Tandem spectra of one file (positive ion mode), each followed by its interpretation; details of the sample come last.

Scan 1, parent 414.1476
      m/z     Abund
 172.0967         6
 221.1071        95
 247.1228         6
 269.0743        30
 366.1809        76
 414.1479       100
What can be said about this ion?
Main product ions: 366.1809 C21H24N3O3+, 269.0743 C15H13N2OS+, 221.1071 C15H13N2+. Ion C21H24N3O4S+, likely [M+H]+ of C21H23N3O4S; structure open. Likely class: Benzothiazepines. Estimated probability 0.98. Retention time: 10.5 min.
Structure candidates for C21H23N3O4S [M+H]+, most likely first: O=C(O)COCCN1CCN(C2=Nc3ccccc3S(=O)c3ccccc32)CC1 (in silico), p=0.20; other, p=0.80

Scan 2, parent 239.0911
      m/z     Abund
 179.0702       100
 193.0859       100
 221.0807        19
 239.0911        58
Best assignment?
Fragments: 221.0807 C12H13O4+, 193.0859 C11H13O3+, 179.0702 C10H11O3+. Ion C12H15O5+, likely [M+H]+ of C12H14O5; structure open. Estimated probability 0.97. Retention time: 10.5 min.
Structure candidates for C12H14O5 [M+H]+, most likely first: 3-carboxy-4-methyl-5-propylene-2-furanpropanoic acid, CC=Cc1oc(CCC(=O)O)c(C(=O)O)c1C, p=0.22; 3,4-dimethyl-5-carboxyethyl-2-furanacrylic acid, Cc1c(C=CC(=O)O)oc(CCC(=O)O)c1C, p=0.14; CC1=CC(=O)C(CC(=O)O)(CC(=O)O)C(C)=C1, p=0.04; CC1=CC=C(C)C(CC(=O)O)(CC(=O)O)C1=O, p=0.03; other, p=0.57

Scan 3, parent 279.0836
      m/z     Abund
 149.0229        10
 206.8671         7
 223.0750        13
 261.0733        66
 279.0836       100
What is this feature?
Fragments: 261.0733 C12H14NaO5+, 149.0229 C8H5O3+. Ion formula C12H16NaO6+; adduct and structure open. Estimated probability 0.97. Retention time: 10.5 min.

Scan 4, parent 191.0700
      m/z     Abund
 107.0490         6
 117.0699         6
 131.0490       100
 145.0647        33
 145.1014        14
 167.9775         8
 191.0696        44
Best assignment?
Peaks explained: 145.0647 C10H9O+, 131.0490 C9H7O+, 117.0699 C9H9+. Ion formula C11H11O3+; adduct and structure open. Estimated probability 1.00. Retention time: 10.7 min.

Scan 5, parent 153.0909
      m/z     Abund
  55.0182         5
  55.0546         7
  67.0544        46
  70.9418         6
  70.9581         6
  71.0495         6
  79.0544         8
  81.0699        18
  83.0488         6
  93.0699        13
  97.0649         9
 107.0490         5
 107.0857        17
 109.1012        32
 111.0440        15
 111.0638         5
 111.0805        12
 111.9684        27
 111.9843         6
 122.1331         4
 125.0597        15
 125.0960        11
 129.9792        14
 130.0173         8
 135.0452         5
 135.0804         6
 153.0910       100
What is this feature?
Main product ions: 125.0597 C7H9O2+, 111.0440 C6H7O2+, 109.1012 C8H13+, 107.0857 C8H11+, 81.0699 C6H9+, 67.0544 C5H7+. Ion formula C9H13O2+; adduct and structure open. Estimated probability 1.00. Retention time: 10.7 min.

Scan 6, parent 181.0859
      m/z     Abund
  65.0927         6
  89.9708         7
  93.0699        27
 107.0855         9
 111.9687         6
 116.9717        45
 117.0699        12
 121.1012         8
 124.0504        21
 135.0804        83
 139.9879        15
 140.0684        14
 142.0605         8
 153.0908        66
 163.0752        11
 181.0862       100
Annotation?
Fragments: 153.0908 C9H13O2+, 135.0804 C9H11O+. Ion formula C10H13O3+; adduct and structure open. Estimated probability 1.00. Retention time: 10.8 min.

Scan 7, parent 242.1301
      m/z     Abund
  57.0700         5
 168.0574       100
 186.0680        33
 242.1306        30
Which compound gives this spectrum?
Main product ions: 186.0680 C9H13ClNO+, 168.0574 C9H11ClN+. threo-Dihydrobupropion, CC(NC(C)(C)C)C(O)c1cccc(Cl)c1; C13H20ClNO, [M+H]+. No standard was run. Likely class: Benzene and substituted derivatives. Estimated probability 0.97. Retention time: 11.1 min.
Structure candidates for C13H20ClNO [M+H]+, most likely first: threo-Dihydrobupropion, CC(NC(C)(C)C)C(O)c1cccc(Cl)c1, p=0.97; other, p=0.03

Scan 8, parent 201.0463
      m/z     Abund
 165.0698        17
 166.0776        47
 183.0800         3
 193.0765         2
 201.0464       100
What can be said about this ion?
Ion formula C13H10Cl+; adduct and structure open. Likely class: Benzene and substituted derivatives. Estimated probability 1.00. Retention time: 11.5 min.

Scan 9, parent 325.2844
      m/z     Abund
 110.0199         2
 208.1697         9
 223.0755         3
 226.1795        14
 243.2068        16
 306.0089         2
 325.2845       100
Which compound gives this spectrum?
Main product ions: 243.2068 C13H27N2O2+, 226.1795 C13H24NO2+, 208.1697 C13H22NO+. Ion formula C19H37N2O2+; adduct and structure open. Estimated probability 0.99. Retention time: 11.5 min.

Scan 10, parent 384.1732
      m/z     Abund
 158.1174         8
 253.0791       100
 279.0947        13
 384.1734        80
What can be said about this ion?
Fragments: 279.0947 C17H15N2S+, 253.0791 C15H13N2S+. [M+H]+ of Quetiapine (C21H25N3O2S); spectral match. OCCOCCN1CCN(C2=Nc3ccccc3Sc3ccccc32)CC1. Class: Organoheterocyclic compounds > Benzothiazepines. Retention time: 11.5 min.

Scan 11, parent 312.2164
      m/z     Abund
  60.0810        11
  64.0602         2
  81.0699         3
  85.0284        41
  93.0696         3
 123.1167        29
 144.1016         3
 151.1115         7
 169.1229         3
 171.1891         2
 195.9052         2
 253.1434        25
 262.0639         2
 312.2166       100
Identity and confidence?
Assigned ions: 253.1434 C14H21O4+, 123.1167 C9H15+, 85.0284 C4H5O2+. Level 3: CAR 10:2 | C17H29NO4 | [M+H]+. Double-bond position and branching are not determined. Retention time: 11.6 min.

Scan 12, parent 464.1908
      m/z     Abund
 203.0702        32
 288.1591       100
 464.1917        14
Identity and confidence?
Fragments: 288.1591 C17H22NO3+, 203.0702 C12H11O3+. Ion C23H30NO9+, likely [M+H]+ of C23H29NO9; structure open. Likely class: Organooxygen compounds. Estimated probability 0.98. Retention time: 11.6 min.
Structure candidates for C23H29NO9 [M+H]+, most likely first: COc1cc(C=CC=CC(=O)N2CCCCC2)ccc1OC1OC(C(=O)O)C(O)C(O)C1O (in silico), p=0.21; COc1ccc(C=CC=CC(=O)N2CCCCC2)cc1OC1OC(C(=O)O)C(O)C(O)C1O (in silico), p=0.03; other, p=0.76

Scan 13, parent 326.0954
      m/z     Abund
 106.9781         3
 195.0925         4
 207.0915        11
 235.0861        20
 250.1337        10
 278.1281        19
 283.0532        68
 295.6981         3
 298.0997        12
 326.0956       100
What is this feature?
Fragments: 298.0997 C16H16N3OS+, 283.0532 C15H11N2O2S+, 278.1281 C17H16N3O+, 235.0861 C15H11N2O+. Best ion formula, uncertain: C17H16N3O2S+. Estimated probability 0.80. Retention time: 11.7 min.

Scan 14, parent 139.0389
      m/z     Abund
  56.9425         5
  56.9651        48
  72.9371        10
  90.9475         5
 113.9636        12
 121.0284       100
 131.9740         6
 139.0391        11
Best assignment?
Ion C7H7O3+, likely [M+H]+ of C7H6O3; structure open. Estimated probability 0.95. Retention time: 11.8 min.
Structure candidates for C7H6O3 [M+H]+, most likely first: Salicylic acid, O=C(O)c1ccccc1O, p=0.30; 4-(hydroxymethyl)cyclohexa-3,5-diene-1,2-dione, O=C1C=CC(CO)=CC1=O, p=0.04; 2,3-Dihydroxybenzaldehyde, O=Cc1cccc(O)c1O, p=0.03; 2-pyran-4-ylideneacetic acid, O=C(O)C=C1C=COC=C1, p=0.03; other, p=0.60

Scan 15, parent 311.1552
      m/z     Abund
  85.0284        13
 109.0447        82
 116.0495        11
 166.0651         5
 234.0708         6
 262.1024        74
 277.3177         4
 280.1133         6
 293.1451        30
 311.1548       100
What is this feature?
Peaks explained: 293.1451 C19H18FN2+, 262.1024 C18H13FN+, 109.0447 C7H6F+. N-desmethyl-citalopram, CNCCCC1(c2ccc(F)cc2)OCc2cc(C#N)ccc21; C19H19FN2O, [M+H]+. No standard was run. Likely class: Benzene and substituted derivatives. Estimated probability 0.95. Retention time: 11.8 min.
Structure candidates for C19H19FN2O [M+H]+, most likely first: N-desmethyl-citalopram, CNCCCC1(c2ccc(F)cc2)OCc2cc(C#N)ccc21, p=0.95; other, p=0.05

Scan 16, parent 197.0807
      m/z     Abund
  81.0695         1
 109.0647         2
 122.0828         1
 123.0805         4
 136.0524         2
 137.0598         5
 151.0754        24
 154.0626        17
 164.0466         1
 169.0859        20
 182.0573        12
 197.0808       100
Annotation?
Main product ions: 169.0859 C9H13O3+, 151.0754 C9H11O2+. Ion C10H13O4+, likely [M+H]+ of C10H12O4; structure open. Estimated probability 0.98. Retention time: 12.2 min.
Structure candidates for C10H12O4 [M+H]+, most likely first: 2,6-dimethoxy-3,5-dimethylcyclohexa-2,5-diene-1,4-dione, COC1=C(C)C(=O)C(C)=C(OC)C1=O, p=0.07; Aurantiogliocladin, COC1=C(OC)C(=O)C(C)=C(C)C1=O, p=0.05; 4,5-dimethoxy-3,6-dimethylcyclohexa-3,5-diene-1,2-dione, COC1=C(C)C(=O)C(=O)C(C)=C1OC, p=0.04; other, p=0.84

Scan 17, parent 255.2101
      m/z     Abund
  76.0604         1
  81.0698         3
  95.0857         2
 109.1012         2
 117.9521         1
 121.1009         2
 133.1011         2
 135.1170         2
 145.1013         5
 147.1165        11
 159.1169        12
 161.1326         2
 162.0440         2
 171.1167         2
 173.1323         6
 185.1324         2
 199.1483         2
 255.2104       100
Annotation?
Fragments: 159.1169 C12H15+, 147.1165 C11H15+. Ion formula C19H27+; adduct and structure open. Likely class: Steroids and steroid derivatives. Estimated probability 1.00. Retention time: 12.2 min.

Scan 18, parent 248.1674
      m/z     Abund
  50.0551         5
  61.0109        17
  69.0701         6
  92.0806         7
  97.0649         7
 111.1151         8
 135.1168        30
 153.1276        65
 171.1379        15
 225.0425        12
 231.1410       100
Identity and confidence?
Fragment formulas: 231.1410 C12H23O2S+, 153.1276 C10H17O+. Ion formula C12H26NO2S+; adduct and structure open. Estimated probability 0.93. Retention time: 12.3 min.

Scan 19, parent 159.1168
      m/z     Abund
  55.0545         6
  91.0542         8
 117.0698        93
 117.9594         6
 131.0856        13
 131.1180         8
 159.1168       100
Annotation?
Peaks explained: 131.0856 C10H11+, 117.0698 C9H9+. Ion formula C12H15+; adduct and structure open. Estimated probability 0.99. Retention time: 12.3 min.

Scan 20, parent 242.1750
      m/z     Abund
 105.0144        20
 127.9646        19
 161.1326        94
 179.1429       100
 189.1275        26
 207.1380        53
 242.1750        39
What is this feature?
Ion C13H24NO3+, likely [M+NH4]+ of C13H20O3; structure open. Estimated probability 0.93. Retention time: 12.3 min.

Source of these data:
Organism or sample type: Homo sapiens
Material: plasma (reference material SRM 1950)
Method: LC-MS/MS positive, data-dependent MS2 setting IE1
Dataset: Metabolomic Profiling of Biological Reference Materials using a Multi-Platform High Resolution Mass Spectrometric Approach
